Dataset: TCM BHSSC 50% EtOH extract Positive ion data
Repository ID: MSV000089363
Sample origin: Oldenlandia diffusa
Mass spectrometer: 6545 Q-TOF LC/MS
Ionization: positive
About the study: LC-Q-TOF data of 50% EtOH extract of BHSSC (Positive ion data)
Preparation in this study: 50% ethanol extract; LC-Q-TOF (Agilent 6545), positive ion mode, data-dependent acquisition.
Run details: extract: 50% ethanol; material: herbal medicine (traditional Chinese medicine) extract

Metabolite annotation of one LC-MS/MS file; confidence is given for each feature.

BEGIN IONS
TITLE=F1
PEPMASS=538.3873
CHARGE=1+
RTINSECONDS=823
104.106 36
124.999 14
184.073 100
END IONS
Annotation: Level 3: LPC 19:0 | C27H56NO7P | [M+H]+. The spectrum gives chain length, not branching or attachment site.
Fragment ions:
- 184.073: C5H15NO4P+
- 124.999: C2H6O4P+
- 104.106: C5H14NO+

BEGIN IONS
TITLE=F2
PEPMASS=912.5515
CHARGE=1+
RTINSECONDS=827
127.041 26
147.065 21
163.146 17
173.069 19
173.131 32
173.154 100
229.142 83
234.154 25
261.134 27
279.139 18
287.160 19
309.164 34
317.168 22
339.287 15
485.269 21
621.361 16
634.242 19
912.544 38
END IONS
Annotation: Unknown.

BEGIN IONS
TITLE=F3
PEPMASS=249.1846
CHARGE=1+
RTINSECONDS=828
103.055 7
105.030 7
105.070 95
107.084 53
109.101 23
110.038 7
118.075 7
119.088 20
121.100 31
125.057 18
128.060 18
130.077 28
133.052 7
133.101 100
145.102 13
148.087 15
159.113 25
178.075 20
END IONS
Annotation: Composition C16H25O2+; not identified further. (p = 0.93).
Fragment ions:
- 145.102: C11H13+
- 109.101: C8H13+
- 107.084: C8H11+
- 105.070: C8H9+
- 103.055: C8H7+

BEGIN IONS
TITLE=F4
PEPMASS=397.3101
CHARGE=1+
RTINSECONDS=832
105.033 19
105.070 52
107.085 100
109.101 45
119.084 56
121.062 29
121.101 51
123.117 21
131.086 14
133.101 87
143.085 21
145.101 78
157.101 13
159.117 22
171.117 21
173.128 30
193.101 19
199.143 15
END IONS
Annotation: Composition C27H41O2+; not identified further. (p = 0.98).
Fragment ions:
- 193.101: C15H13+
- 171.117: C13H15+
- 159.117: C12H15+
- 157.101: C12H13+
- 145.101: C11H13+
- 143.085: C11H11+
- 131.086: C10H11+
- 123.117: C9H15+
- 119.084: C9H11+
- 109.101: C8H13+
- 107.085: C8H11+
- 105.070: C8H9+
- 105.033: C7H5O+

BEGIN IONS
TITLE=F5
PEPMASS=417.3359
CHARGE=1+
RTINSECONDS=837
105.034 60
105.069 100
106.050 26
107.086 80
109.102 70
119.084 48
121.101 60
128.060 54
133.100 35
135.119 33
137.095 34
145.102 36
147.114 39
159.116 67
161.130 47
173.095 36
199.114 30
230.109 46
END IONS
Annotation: Composition C27H45O3+; not identified further. (p = 0.99).
Fragment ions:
- 173.095: C12H13O+
- 159.116: C12H15+
- 145.102: C11H13+
- 137.095: C9H13O+
- 119.084: C9H11+
- 109.102: C8H13+
- 107.086: C8H11+
- 105.069: C8H9+
- 105.034: C7H5O+
Possible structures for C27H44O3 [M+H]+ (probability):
- Calcitriol, C=C1C(=CC=C2CCCC3(C)C2CCC3C(C)CCCC(C)(C)O)CC(O)CC1O 0.23
- Secalciferol, C=C1CCC(O)CC1=CC=C1CCCC2(C)C1CCC2C(C)CCC(O)C(C)(C)O 0.18
- Tacalcitol, C=C1C(=CC=C2CCCC3(C)C2CCC3C(C)CCC(O)C(C)C)CC(O)CC1O 0.06
- not listed 0.53

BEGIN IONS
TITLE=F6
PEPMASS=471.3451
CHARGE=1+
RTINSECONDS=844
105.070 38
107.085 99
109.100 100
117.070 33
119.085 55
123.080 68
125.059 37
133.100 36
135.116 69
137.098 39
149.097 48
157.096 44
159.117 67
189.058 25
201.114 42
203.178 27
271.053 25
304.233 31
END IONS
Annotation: Composition C30H47O4+; not identified further. Likely class: Prenol lipids. (p = 0.97).
Fragment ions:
- 203.178: C15H23+
- 159.117: C12H15+
- 149.097: C10H13O+
- 135.116: C10H15+
- 125.059: C7H9O2+
- 123.080: C8H11O+
- 119.085: C9H11+
- 117.070: C9H9+
- 109.100: C8H13+
- 107.085: C8H11+
- 105.070: C8H9+

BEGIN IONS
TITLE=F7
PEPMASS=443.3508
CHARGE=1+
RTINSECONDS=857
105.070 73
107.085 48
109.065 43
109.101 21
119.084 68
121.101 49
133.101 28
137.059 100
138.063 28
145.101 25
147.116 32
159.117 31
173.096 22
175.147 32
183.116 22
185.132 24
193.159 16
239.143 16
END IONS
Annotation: Composition C29H47O3+; not identified further. (p = 0.93).
Fragment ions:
- 239.143: C17H19O+
- 193.159: C13H21O+
- 185.132: C14H17+
- 183.116: C14H15+
- 175.147: C13H19+
- 173.096: C12H13O+
- 159.117: C12H15+
- 147.116: C11H15+
- 145.101: C11H13+
- 137.059: C8H9O2+
- 119.084: C9H11+
- 109.101: C8H13+
- 109.065: C7H9O+
- 107.085: C8H11+
- 105.070: C8H9+

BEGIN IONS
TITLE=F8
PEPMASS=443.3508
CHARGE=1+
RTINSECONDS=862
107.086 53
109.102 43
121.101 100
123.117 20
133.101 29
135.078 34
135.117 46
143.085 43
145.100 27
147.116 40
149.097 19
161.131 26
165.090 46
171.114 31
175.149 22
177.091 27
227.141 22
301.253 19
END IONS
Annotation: Composition C29H47O3+; not identified further. (p = 0.98).
Fragment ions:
- 301.253: C21H33O+
- 227.141: C16H19O+
- 177.091: C11H13O2+
- 175.149: C13H19+
- 165.090: C10H13O2+
- 161.131: C12H17+
- 147.116: C11H15+
- 145.100: C11H13+
- 143.085: C11H11+
- 135.117: C10H15+
- 123.117: C9H15+
- 109.102: C8H13+
- 107.086: C8H11+

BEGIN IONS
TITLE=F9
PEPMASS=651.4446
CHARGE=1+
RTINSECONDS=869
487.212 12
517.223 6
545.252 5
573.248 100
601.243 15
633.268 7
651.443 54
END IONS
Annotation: Unassigned.

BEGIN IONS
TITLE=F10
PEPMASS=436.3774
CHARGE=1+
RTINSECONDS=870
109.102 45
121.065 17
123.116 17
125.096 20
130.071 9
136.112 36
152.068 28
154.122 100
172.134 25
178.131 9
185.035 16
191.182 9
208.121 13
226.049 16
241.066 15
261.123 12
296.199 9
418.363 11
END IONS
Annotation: Composition C27H50NO3+; not identified further. (p = 0.99).
Fragment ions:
- 418.363: C27H48NO2+ (H2O lost)
- 172.134: C9H18NO2+
- 154.122: C9H16NO+
- 136.112: C9H14N+
- 125.096: C8H13O+
- 123.116: C9H15+
- 121.065: C8H9O+
- 109.102: C8H13+
Possible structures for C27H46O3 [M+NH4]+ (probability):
- 7alpha,25-dihydroxycholesterol, CC(CCCC(C)(C)O)C1CCC2C3C(O)C=C4CC(O)CCC4(C)C3CCC12C 0.17
- cholest-5-ene-3beta,7alpha,26-triol, CC(CO)CCCC(C)C1CCC2C3C(O)C=C4CC(O)CCC4(C)C3CCC12C 0.09
- not listed 0.74

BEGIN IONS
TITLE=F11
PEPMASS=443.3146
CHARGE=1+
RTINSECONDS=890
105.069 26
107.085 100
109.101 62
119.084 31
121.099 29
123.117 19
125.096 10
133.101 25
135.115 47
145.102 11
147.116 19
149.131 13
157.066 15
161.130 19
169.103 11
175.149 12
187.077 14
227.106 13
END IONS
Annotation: Level 4: C28H42O4 | [M+H]+.
Fragment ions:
- 227.106: C15H15O2+
- 175.149: C13H19+
- 149.131: C11H17+
- 147.116: C11H15+
- 145.102: C11H13+
- 135.115: C10H15+
- 125.096: C8H13O+
- 123.117: C9H15+
- 119.084: C9H11+
- 109.101: C8H13+
- 107.085: C8H11+
- 105.069: C8H9+

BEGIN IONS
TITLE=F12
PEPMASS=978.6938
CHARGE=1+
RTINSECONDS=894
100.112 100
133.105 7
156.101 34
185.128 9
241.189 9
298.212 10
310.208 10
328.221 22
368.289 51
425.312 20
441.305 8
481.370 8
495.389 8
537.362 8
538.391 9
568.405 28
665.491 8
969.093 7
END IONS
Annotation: Not annotated.

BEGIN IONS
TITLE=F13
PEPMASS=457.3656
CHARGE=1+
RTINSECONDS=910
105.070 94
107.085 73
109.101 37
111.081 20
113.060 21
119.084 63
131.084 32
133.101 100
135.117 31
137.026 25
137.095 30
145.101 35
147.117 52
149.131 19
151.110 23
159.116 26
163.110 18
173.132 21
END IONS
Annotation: Composition C30H49O3+; not identified further. (p = 0.95).
Fragment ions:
- 173.132: C13H17+
- 163.110: C11H15O+
- 159.116: C12H15+
- 151.110: C10H15O+
- 149.131: C11H17+
- 147.117: C11H15+
- 145.101: C11H13+
- 137.095: C9H13O+
- 135.117: C10H15+
- 131.084: C10H11+
- 119.084: C9H11+
- 113.060: C6H9O2+
- 111.081: C7H11O+
- 109.101: C8H13+
- 107.085: C8H11+
- 105.070: C8H9+

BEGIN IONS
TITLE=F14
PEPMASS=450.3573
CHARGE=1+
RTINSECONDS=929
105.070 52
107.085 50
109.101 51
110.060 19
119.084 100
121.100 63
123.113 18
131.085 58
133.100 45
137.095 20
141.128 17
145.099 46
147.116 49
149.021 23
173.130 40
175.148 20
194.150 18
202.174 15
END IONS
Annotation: Composition C27H48NO4+; not identified further. (p = 0.97).
Fragment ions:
- 175.148: C13H19+
- 149.021: C8H5O3+
- 147.116: C11H15+
- 141.128: C9H17O+
- 137.095: C9H13O+
- 131.085: C10H11+
- 119.084: C9H11+
- 110.060: C6H8NO+
- 109.101: C8H13+
- 107.085: C8H11+
- 105.070: C8H9+

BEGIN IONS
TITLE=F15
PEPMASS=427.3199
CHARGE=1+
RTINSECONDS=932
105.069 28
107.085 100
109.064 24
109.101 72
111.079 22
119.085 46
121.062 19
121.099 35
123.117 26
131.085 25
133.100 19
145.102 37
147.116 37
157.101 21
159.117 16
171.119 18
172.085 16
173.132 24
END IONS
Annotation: Level 3: related to the [M+H]+ ion of Orbifomitellic acid, CC(C)=CCCC(C)C1CCC2(C)C3=C(CCC12C)C1(C)CCC(O)C(C)(C(=O)O)C1CC3=O, with -C2H4O (-44.0262 Da). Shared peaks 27, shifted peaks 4. Likely C28H42O3, observed as [M+H]+. Treat the relationship as a lead only.
Fragment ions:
- 173.132: C13H17+
- 159.117: C12H15+
- 157.101: C12H13+
- 147.116: C11H15+
- 145.102: C11H13+
- 131.085: C10H11+
- 123.117: C9H15+
- 119.085: C9H11+
- 111.079: C7H11O+
- 109.101: C8H13+
- 109.064: C7H9O+
- 107.085: C8H11+
- 105.069: C8H9+

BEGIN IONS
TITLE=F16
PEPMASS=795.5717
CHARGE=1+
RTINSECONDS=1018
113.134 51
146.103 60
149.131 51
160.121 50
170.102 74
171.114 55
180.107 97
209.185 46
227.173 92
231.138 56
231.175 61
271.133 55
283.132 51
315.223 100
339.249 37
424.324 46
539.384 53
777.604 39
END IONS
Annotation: Not annotated.

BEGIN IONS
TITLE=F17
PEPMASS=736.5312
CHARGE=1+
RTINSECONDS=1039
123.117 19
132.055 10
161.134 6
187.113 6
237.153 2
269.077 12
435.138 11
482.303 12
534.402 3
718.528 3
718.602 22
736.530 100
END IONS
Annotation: No annotation.

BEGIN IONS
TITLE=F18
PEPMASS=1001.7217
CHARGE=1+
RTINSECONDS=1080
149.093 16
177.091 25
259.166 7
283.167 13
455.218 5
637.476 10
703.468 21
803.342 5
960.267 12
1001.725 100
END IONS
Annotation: No confident match or formula.

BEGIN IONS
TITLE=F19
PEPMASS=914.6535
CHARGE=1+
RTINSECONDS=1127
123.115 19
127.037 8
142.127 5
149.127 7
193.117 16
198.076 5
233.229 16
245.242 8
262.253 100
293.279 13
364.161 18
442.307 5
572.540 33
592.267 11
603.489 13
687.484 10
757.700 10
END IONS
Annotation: Lipid Hex2Cer 38:3;O2 (C50H91NO13, [M+H]+); chains and positions are not fixed. (p = 1.00).
Fragment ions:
- 687.484: C34H71O13+
- 572.540: C38H70NO2+
- 442.307: C31H40NO+
- 364.161: C15H26NO9+
- 262.253: C18H32N+
- 198.076: C9H12NO4+
- 123.115: C9H15+

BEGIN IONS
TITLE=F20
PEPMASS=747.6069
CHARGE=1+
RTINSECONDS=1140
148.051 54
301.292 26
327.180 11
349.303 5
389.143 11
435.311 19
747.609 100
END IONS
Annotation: No confident match or formula.

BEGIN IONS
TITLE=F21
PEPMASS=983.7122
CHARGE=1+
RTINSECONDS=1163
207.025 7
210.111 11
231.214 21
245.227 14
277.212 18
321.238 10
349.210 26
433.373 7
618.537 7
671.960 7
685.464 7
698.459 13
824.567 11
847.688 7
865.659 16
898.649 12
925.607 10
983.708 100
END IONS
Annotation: Unassigned.

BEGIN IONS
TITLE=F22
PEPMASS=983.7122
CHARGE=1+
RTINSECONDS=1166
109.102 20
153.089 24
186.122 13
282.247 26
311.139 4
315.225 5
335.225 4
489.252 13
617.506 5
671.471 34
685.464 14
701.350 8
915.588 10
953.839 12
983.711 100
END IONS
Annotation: No confident match or formula.

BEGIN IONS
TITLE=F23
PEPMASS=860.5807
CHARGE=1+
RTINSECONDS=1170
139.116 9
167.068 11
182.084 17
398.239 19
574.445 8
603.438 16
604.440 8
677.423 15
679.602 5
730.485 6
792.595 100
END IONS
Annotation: No confident match or formula.

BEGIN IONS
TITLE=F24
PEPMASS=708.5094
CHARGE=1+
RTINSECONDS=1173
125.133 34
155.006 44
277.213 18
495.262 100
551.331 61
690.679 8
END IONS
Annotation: Unassigned.

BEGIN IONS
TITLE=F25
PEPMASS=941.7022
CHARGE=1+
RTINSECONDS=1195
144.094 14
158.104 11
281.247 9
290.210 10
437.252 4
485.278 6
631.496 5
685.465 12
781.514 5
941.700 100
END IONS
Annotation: Not annotated.

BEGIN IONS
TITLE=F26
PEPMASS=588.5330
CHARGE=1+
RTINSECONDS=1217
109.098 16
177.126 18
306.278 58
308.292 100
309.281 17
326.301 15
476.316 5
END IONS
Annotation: Unknown.

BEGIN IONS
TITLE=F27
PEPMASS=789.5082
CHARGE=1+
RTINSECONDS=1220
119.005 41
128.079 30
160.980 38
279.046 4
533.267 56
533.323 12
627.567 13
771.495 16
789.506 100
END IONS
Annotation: Unknown.

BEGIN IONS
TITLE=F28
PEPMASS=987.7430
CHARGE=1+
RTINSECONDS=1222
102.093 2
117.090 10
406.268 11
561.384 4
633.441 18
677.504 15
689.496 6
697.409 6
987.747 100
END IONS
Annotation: Unknown.

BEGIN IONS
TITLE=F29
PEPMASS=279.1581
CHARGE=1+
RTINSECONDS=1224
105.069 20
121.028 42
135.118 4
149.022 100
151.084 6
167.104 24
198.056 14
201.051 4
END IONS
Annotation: Likely formula C16H22O4 ([M+H]+, ion C16H23O4+). Likely class: Benzene and substituted derivatives. (p = 0.98).
Fragment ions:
- 149.022: C8H5O3+
- 121.028: C7H5O2+
- 105.069: C8H9+
Possible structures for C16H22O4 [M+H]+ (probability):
- Dibutyl phthalate, CCCCOC(=O)c1ccccc1C(=O)OCCCC 0.47
- Diisobutyl phthalate, CC(C)COC(=O)c1ccccc1C(=O)OCC(C)C 0.05
- not listed 0.48
